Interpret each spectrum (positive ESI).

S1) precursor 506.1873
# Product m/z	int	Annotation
85.0291	10.1	C4H5O2+
118.0866	7.1
127.0392	4.4	C6H7O3+
145.0493	9.6	C6H9O4+
147.0442	67.6	C9H7O2+
165.0547	100.0	C9H9O3+
Annotation: The ion is C21H32NO13+. Estimated probability 1.00. Retention 117 s.

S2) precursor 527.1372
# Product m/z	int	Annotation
185.0423	26.4	C6H10NaO5+
271.0011	5.1
333.6632	7.3
347.0954	7.5	C12H20NaO10+
365.0836	100.0	C15H18NaO9+
420.8144	4.2
527.1379	96.8	C21H28NaO14+ precursor
Annotation: The ion is C21H28NaO14+. Estimated probability 0.99. Retention 139 s.

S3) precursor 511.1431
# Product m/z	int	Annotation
154.2033	2.3
185.0421	34.4	C6H10NaO5+
270.9915	3.6	C4H8NaO12+
333.1480	2.3
333.6575	4.4
347.0958	10.7
349.0897	51.7	C15H18NaO8+
384.2435	2.4
420.8184	3.8
511.1424	100.0	C21H28NaO13+ precursor
Annotation: Likely formula C21H28O13 ([M+Na]+, ion C21H28NaO13+). Estimated probability 0.94. Retention 140 s.

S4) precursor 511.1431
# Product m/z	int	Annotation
185.0422	36.0	C6H10NaO5+
333.6525	2.6
347.0966	4.1
349.0895	54.4	C15H18NaO8+
511.1425	100.0	C21H28NaO13+ precursor
Annotation: Likely formula C21H28O13 ([M+Na]+, ion C21H28NaO13+). Estimated probability 0.96. Retention 141 s.

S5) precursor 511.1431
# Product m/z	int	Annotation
185.0422	35.0	C6H10NaO5+
347.0962	3.6
349.0896	50.8	C15H18NaO8+
511.1427	100.0	C21H28NaO13+ precursor
Annotation: Likely formula C21H28O13 ([M+Na]+, ion C21H28NaO13+). Estimated probability 0.96. Retention 142 s.

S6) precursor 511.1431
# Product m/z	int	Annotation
82.9259	4.7
147.8526	4.5
169.1061	4.4
185.0418	30.8	C6H10NaO5+
270.9926	5.3	C6H7O12+
333.6619	11.7
347.0950	23.1	C12H20NaO10+
349.0891	40.5	C15H18NaO8+
420.8259	8.7
511.1436	100.0	C21H28NaO13+ precursor
Annotation: Likely formula C21H28O13 ([M+Na]+, ion C21H28NaO13+). Estimated probability 0.92. Retention 143 s.

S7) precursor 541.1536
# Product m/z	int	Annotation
82.9292	4.5
185.0422	17.8	C6H10NaO5+
347.0951	10.9	C12H20NaO10+
379.0998	100.0	C16H20NaO9+
420.7583	4.7
541.1522	77.5	C22H30NaO14+ precursor
Annotation: The ion is C22H30NaO14+. Estimated probability 0.99. Retention 153 s.

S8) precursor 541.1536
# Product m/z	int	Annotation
185.0424	12.2	C6H10NaO5+
271.0096	4.2	C10H7O9+
347.0956	6.4	C12H20NaO10+
379.1003	100.0	C16H20NaO9+
379.1478	6.1
420.7857	4.7
541.1536	78.1	C22H30NaO14+ precursor
Annotation: The ion is C22H30NaO14+. Estimated probability 0.99. Retention 153 s.

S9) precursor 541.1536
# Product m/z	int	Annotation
166.0719	6.9
185.0418	16.2	C6H10NaO5+
244.2388	5.5
271.0042	7.9
294.3430	5.5
347.0947	12.8	C12H20NaO10+
379.0996	100.0	C16H20NaO9+
420.8033	7.3
536.6974	5.0
541.1520	89.7	C22H30NaO14+ precursor
Annotation: The ion is C22H30NaO14+. Estimated probability 0.99. Retention 154 s.

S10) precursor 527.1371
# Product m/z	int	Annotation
82.9105	4.9
185.0426	10.3	C6H10NaO5+
253.9689	3.9
270.9822	4.1
329.6537	4.2
347.0954	28.1	C12H20NaO10+
365.0837	48.9	C15H18NaO9+
420.8575	7.3
525.5268	4.3
527.1379	100.0	C21H28NaO14+ precursor
Annotation: Likely formula C21H28O14 ([M+Na]+, ion C21H28NaO14+). Estimated probability 0.93. Retention 179 s.

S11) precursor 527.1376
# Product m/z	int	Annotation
185.0425	15.8	C6H10NaO5+
333.6650	7.3
347.0934	9.2	C12H20NaO10+
365.0840	100.0	C15H18NaO9+
527.1374	99.0	C21H28NaO14+ precursor
Annotation: The ion is C21H28NaO14+. Estimated probability 0.99. Retention 180 s.

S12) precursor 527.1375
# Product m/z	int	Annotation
185.0423	12.9	C6H10NaO5+
333.6560	6.2
347.0957	5.1	C12H20NaO10+
365.0840	100.0	C15H18NaO9+
527.1373	85.7	C21H28NaO14+ precursor
Annotation: The ion is C21H28NaO14+. Estimated probability 0.99. Retention 181 s.

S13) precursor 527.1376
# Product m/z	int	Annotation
185.0423	15.1	C6H10NaO5+
271.0002	6.2
333.6682	7.3
347.0948	9.1	C12H20NaO10+
365.0840	100.0	C15H18NaO9+
420.8295	4.8
527.1378	85.2	C21H28NaO14+ precursor
Annotation: The ion is C21H28NaO14+. Estimated probability 0.99. Retention 182 s.

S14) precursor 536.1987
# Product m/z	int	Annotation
85.0291	7.2	C4H5O2+
145.0491	10.1	C6H9O4+
177.0548	87.8	C10H9O3+
195.0654	100.0	C10H11O4+
299.0629	6.9
333.6678	6.2
Annotation: Likely formula C22H30O14 ([M+NH4]+, ion C22H34NO14+). Estimated probability 0.97. Retention 185 s.
Possible structures for C22H30O14 [M+NH4]+ (probability): COc1cc(C=CC(=O)O)ccc1OC1OC(COC2OC(CO)C(O)C(O)C2O)C(O)C(O)C1O (in silico), p=7% | COc1cc(C=CC(=O)O)ccc1OC1OC(CO)C(OC2OC(CO)C(O)C(O)C2O)C(O)C1O, p=4% | COc1cc(C=CC(=O)O)ccc1OC1OC(CO)C(O)C(O)C1OC1OC(CO)C(O)C(O)C1O (in silico), p=3% | other, p=86%

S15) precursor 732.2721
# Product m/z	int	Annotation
137.0599	100.0	C8H9O2+
161.0597	35.6	C10H9O2+
162.0677	40.3	C10H10O2+•
179.0705	22.9	C10H11O3+
201.0557	27.0	C12H9O3+
219.0654	51.8	C12H11O4+
323.0906	28.4	C19H15O5+
325.1078	48.8	C19H17O5+
343.1179	43.3	C19H19O6+
355.1179	41.3	C20H19O6+
Annotation: Likely formula C32H42O18 ([M+NH4]+, ion C32H46NO18+). Estimated probability 0.99. Retention 201 s.

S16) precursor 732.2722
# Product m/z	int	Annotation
137.0598	100.0	C8H9O2+
161.0597	43.9	C10H9O2+
162.0672	32.9	C10H10O2+•
201.0548	30.3	C12H9O3+
219.0657	51.8	C12H11O4+
323.0919	25.9	C19H15O5+
325.1062	42.1	C19H17O5+
337.1077	17.0	C20H17O5+
343.1179	50.8	C19H19O6+
355.1178	49.5	C20H19O6+
Annotation: Likely formula C32H42O18 ([M+NH4]+, ion C32H46NO18+). Estimated probability 0.98. Retention 202 s.

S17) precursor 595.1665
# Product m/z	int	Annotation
325.0710	67.0	C18H13O6+
337.0712	33.7	C19H13O6+
355.0822	48.9	C19H15O7+
379.0817	74.2
391.0811	33.2
409.0919	60.8
427.1024	50.3	C22H19O9+
439.1016	54.8
457.1129	100.0	C23H21O10+
481.1137	35.8	C25H21O10+
Annotation: Putatively Vicenin 2 (C27H30O15, [M+H]+): c1cc(O)ccc1-c1cc(=O)c2c(O)c(C3OC(CO)C(O)C(O)C3O)c(O)c(C3OC(CO)C(O)C(O)C3O)c2o1 The isomer 5,7-dihydroxy-3-(4-hydroxyphenyl)-6,8-bis[3,4,5-trihydroxy-6-(hydroxymethyl)oxan-2-yl]chromen-4-one (O=c1c(-c2ccc(O)cc2)coc2c(C3OC(CO)C(O)C(O)C3O)c(O)c(C3OC(CO)C(O)C(O)C3O)c(O)c12) fits about as well. Retention 208 s.

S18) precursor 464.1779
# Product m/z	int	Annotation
82.9222	5.7
82.9269	6.5
85.0291	64.5	C4H5O2+
91.0547	38.9	C7H7+
97.0289	28.3	C5H5O2+
127.0388	34.5	C6H7O3+
141.0184	99.8	C6H5O4+
145.0496	100.0	C6H9O4+
159.0285	28.8	C6H7O5+
163.0601	33.7	C6H11O5+
Annotation: Likely formula C19H26O12 ([M+NH4]+, ion C19H30NO12+). Class: Organooxygen compounds. Estimated probability 1.00. Retention 208 s.

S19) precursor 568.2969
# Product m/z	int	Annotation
109.1015	16.6	C8H13+
133.1016	23.7	C10H13+
135.1171	10.5	C10H15+
151.1119	9.0	C10H15O+
153.0910	14.5	C9H13O2+
173.1326	37.7	C13H17+
175.1484	100.0	C13H19+
191.1434	59.9	C13H19O+
209.1540	58.5	C13H21O2+
227.1649	22.3	C13H23O3+
Annotation: Likely formula C25H42O13 ([M+NH4]+, ion C25H46NO13+). Estimated probability 0.99. Retention 211 s.

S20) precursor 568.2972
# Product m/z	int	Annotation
85.0290	13.0	C4H5O2+
109.1017	14.1	C8H13+
133.1015	19.4	C10H13+
135.1170	17.7	C10H15+
153.0910	12.0	C9H13O2+
173.1328	48.3	C13H17+
175.1483	100.0	C13H19+
191.1431	53.2	C13H19O+
209.1537	74.5	C13H21O2+
227.1639	21.8	C13H23O3+
Annotation: Likely formula C25H42O13 ([M+NH4]+, ion C25H46NO13+). Estimated probability 0.98. Retention 213 s.

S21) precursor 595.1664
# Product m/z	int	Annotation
325.0715	52.7	C18H13O6+
355.0803	36.7	C19H15O7+
379.0808	61.9
391.0823	33.1
409.0937	58.2
421.0929	48.1
427.1037	64.7	C22H19O9+
439.1030	57.6
457.1129	100.0	C23H21O10+
541.1359	34.4	C27H25O12+ (3 H2O lost)
Annotation: Vicenin 2, C27H30O15, [M+H]+, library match (level 2). SMILES O=c1cc(-c2ccc(O)cc2)oc2c(C3OC(CO)C(O)C(O)C3O)c(O)c(C3OC(CO)C(O)C(O)C3O)c(O)c12 Could also be 5,7-dihydroxy-3-(4-hydroxyphenyl)-6,8-bis[3,4,5-trihydroxy-6-(hydroxymethyl)oxan-2-yl]chromen-4-one (O=c1c(-c2ccc(O)cc2)coc2c(C3OC(CO)C(O)C(O)C3O)c(O)c(C3OC(CO)C(O)C(O)C3O)c(O)c12). Retention 214 s.

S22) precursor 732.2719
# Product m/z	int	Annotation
131.0495	8.0	C9H7O+
137.0596	24.6	C8H9O2+
163.0754	100.0	C10H11O2+
177.0551	7.6	C10H9O3+
201.0548	8.7	C12H9O3+
207.0656	13.1	C11H11O4+
233.0799	9.7	C13H13O4+
323.0910	8.3	C19H15O5+
325.1071	12.6	C19H17O5+
355.1169	14.2	C20H19O6+
Annotation: Likely formula C32H42O18 ([M+NH4]+, ion C32H46NO18+). Estimated probability 0.97. Retention 215 s.

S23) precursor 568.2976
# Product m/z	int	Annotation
85.0291	23.4	C4H5O2+
109.1015	11.9	C8H13+
133.1015	18.9	C10H13+
145.0496	25.1	C6H9O4+
167.1430	12.3	C11H19O+
173.1329	20.3	C13H17+
175.1485	32.7	C13H19+
191.1428	24.2	C13H19O+
209.1538	100.0	C13H21O2+
227.1642	17.4	C13H23O3+
Annotation: Likely formula C25H42O13 ([M+NH4]+, ion C25H46NO13+). Estimated probability 0.97. Retention 218 s.

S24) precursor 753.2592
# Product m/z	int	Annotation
215.0674	13.2	C11H12NaO3+
351.1024	9.5	C24H15O3+
365.1235	11.0	C18H21O8+
381.1159	7.6	C16H22NaO9+
394.1229	11.3	C17H23NaO9+•
430.3463	6.1
573.1950	9.4	C27H34NaO12+
591.2055	18.6	C27H36NaO13+
747.6968	6.4
753.2574	100.0	C33H46NaO18+ precursor
Annotation: Likely formula C33H46O18 ([M+Na]+, ion C33H46NaO18+). Another ion of the same compound would help confirm this. Estimated probability 0.92. Retention 220 s.

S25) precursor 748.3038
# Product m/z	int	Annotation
85.0292	7.6	C4H5O2+
145.0500	7.5	C6H9O4+
149.0602	8.5	C9H9O2+
161.0599	16.5	C10H9O2+
181.0863	28.7	C10H13O3+
191.0704	35.3	C11H11O3+
193.0863	37.6	C11H13O3+
209.0811	100.0	C11H13O4+
371.1342	6.0	C17H23O9+
Annotation: Likely formula C33H46O18 ([M+NH4]+, ion C33H50NO18+). Estimated probability 0.99. Retention 221 s.

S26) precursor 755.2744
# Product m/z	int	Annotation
161.8954	5.7
276.0033	6.1
396.1404	13.0
397.3205	5.8
593.2215	12.4	C27H38NaO13+
755.2732	100.0	C33H48NaO18+ precursor
Annotation: Likely formula C33H48O18 ([M+Na]+, ion C33H48NaO18+). Another ion of the same compound would help confirm this. Estimated probability 0.92. Retention 223 s.

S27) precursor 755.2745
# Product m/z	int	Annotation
94.8917	1.3
197.9252	1.2
258.7858	1.4
351.1049	4.0	C15H20NaO8+
365.1212	3.1	C16H22NaO8+
396.1395	12.5	C17H25NaO9+•
397.1481	2.4
593.2201	16.9	C27H38NaO13+
700.4676	1.9
755.2740	100.0	C33H48NaO18+ precursor
Annotation: Likely formula C33H48O18 ([M+Na]+, ion C33H48NaO18+). Another ion of the same compound would help confirm this. Estimated probability 0.92. Retention 224 s.

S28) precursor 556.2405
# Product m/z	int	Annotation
137.0598	100.0	C8H9O2+
157.0653	17.1	C11H9O+
175.0755	35.8	C11H11O2+
187.0758	27.2	C12H11O2+
189.0911	79.3	C12H13O2+
217.0864	17.2	C13H13O3+
291.1017	18.4	C19H15O3+
311.1274	41.8
323.1274	31.0
341.1387	35.8
Annotation: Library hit: OC1C(Oc2ccc(C3OCC(C(O)c4ccc(O)c(OC)c4)C3CO)cc2OC)OC(CO)C(O)C1O; C26H34O12; [M+NH4]+. A positional isomer or stereoisomer could give the same spectrum. Retention 225 s.

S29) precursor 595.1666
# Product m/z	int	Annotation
325.0706	74.2	C18H13O6+
337.0709	39.8	C19H13O6+
379.0815	77.6
391.0802	29.4
409.0915	63.4
421.0918	51.6
427.1031	54.6	C22H19O9+
439.1030	54.2
457.1134	100.0	C23H21O10+
481.1145	35.9	C25H21O10+
Annotation: C27H30O15, seen as [M+H]+. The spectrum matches Vicenin 2, O=c1cc(-c2ccc(O)cc2)oc2c(C3OC(CO)C(O)C(O)C3O)c(O)c(C3OC(CO)C(O)C(O)C3O)c(O)c12 (MSI level 2). No standard was run, so an isomer is possible. Retention 225 s.

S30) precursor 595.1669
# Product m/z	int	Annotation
325.0707	62.2	C18H13O6+
337.0704	34.4	C19H13O6+
355.0820	38.8	C19H15O7+
379.0816	73.9
409.0917	65.9
421.0924	39.3
427.1027	52.5	C22H19O9+
439.1026	49.3
457.1136	100.0	C23H21O10+
481.1130	34.4	C25H21O10+
Annotation: [M+H]+, C27H30O15, O=c1cc(-c2ccc(O)cc2)oc2c(C3OC(CO)C(O)C(O)C3O)c(O)c(C3OC(CO)C(O)C(O)C3O)c(O)c12, Vicenin 2 [level 2]. Retention 227 s.

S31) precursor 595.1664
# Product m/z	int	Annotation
325.0710	75.8	C18H13O6+
337.0701	36.5	C19H13O6+
355.0805	36.2	C19H15O7+
379.0810	67.2
409.0923	58.1
421.0929	38.9
427.1036	50.4	C22H19O9+
439.1024	42.4
457.1125	100.0	C23H21O10+
541.1340	34.8	C27H25O12+ (3 H2O lost)
Annotation: Vicenin 2, C27H30O15, [M+H]+, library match (level 2). SMILES O=c1cc(-c2ccc(O)cc2)oc2c(C3OC(CO)C(O)C(O)C3O)c(O)c(C3OC(CO)C(O)C(O)C3O)c(O)c12 Ambiguous: 5,7-dihydroxy-3-(4-hydroxyphenyl)-6,8-bis[3,4,5-trihydroxy-6-(hydroxymethyl)oxan-2-yl]chromen-4-one (O=c1c(-c2ccc(O)cc2)coc2c(C3OC(CO)C(O)C(O)C3O)c(O)c(C3OC(CO)C(O)C(O)C3O)c(O)c12) fits too. Retention 228 s.

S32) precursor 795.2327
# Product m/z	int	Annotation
185.0424	19.2	C6H10NaO5+
247.0577	12.2	C11H12NaO5+
409.1108	100.0	C17H22NaO10+
Annotation: The ion is C34H44NaO20+. Estimated probability 0.97. Retention 233 s.

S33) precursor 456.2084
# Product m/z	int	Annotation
85.0290	59.7	C4H5O2+
91.0395	4.8	C3H7O3+
97.0289	16.2	C5H5O2+
127.0392	35.5	C6H7O3+
141.0184	70.9	C6H5O4+
145.0497	100.0	C6H9O4+
159.0292	19.2	C6H7O5+
163.0603	38.9	C6H11O5+
177.0399	4.2	C6H9O6+
Annotation: Likely formula C18H30O12 ([M+NH4]+, ion C18H34NO12+). Estimated probability 0.99. Retention 234 s.

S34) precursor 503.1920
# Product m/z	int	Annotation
137.0599	100.0	C8H9O2+
161.0600	22.9	C10H9O2+
175.0755	42.3	C11H11O2+
187.0753	14.4	C12H11O2+
251.1070	9.1	C17H15O2+
279.1006	28.7	C18H15O3+
291.1017	12.9	C19H15O3+
311.1284	51.5	C19H19O4+
323.1275	25.3	C20H19O4+
503.1983	13.2
Annotation: The ion is C26H31O10+. Estimated probability 1.00. Retention 236 s.

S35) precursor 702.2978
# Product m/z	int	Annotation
151.0759	16.5	C9H11O2+
163.0757	7.3	C10H11O2+
177.0912	4.5	C11H13O2+
189.0908	5.8	C12H13O2+
219.1019	95.6	C13H15O3+
285.1114	4.7	C17H17O4+
287.1271	21.6	C17H19O4+
313.1432	24.5	C19H21O4+
331.1541	100.0	C19H23O5+
343.1544	7.2	C20H23O5+
Annotation: Likely formula C32H44O16 ([M+NH4]+, ion C32H48NO16+). Estimated probability 0.97. Retention 237 s.

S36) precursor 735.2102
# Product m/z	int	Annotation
185.0419	15.2	C6H10NaO5+
217.0473	53.9	C10H10NaO4+
379.1002	100.0	C16H20NaO9+
Annotation: The ion is C32H40NaO18+. Estimated probability 1.00. Retention 238 s.

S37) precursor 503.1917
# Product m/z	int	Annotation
85.0291	22.0	C4H5O2+
137.0599	100.0	C8H9O2+
161.0596	20.2	C10H9O2+
163.0757	30.6	C10H11O2+
175.0758	63.2	C11H11O2+
199.0759	18.1	C13H11O2+
279.1014	23.0	C18H15O3+
291.1015	20.7	C19H15O3+
311.1266	37.4	C19H19O4+
323.1274	45.6	C20H19O4+
Annotation: The ion is C26H31O10+. Estimated probability 1.00. Retention 244 s.

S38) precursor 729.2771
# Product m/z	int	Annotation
131.0494	13.8	C9H7O+
153.0547	63.2	C8H9O3+
167.0701	22.8	C9H11O3+
187.0750	10.9	C12H11O2+
191.0712	9.9	C11H11O3+
307.0962	44.2	C19H15O4+
309.1120	12.8	C19H17O4+
339.1223	100.0	C20H19O5+
341.1386	15.3	C20H21O5+
351.1220	23.4	C21H19O5+
Annotation: The ion is C37H45O15+. Estimated probability 0.92. Retention 245 s.

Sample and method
Sample origin: Lobelia cardinalis
Mass spectrometer: Orbitrap Fusion
Study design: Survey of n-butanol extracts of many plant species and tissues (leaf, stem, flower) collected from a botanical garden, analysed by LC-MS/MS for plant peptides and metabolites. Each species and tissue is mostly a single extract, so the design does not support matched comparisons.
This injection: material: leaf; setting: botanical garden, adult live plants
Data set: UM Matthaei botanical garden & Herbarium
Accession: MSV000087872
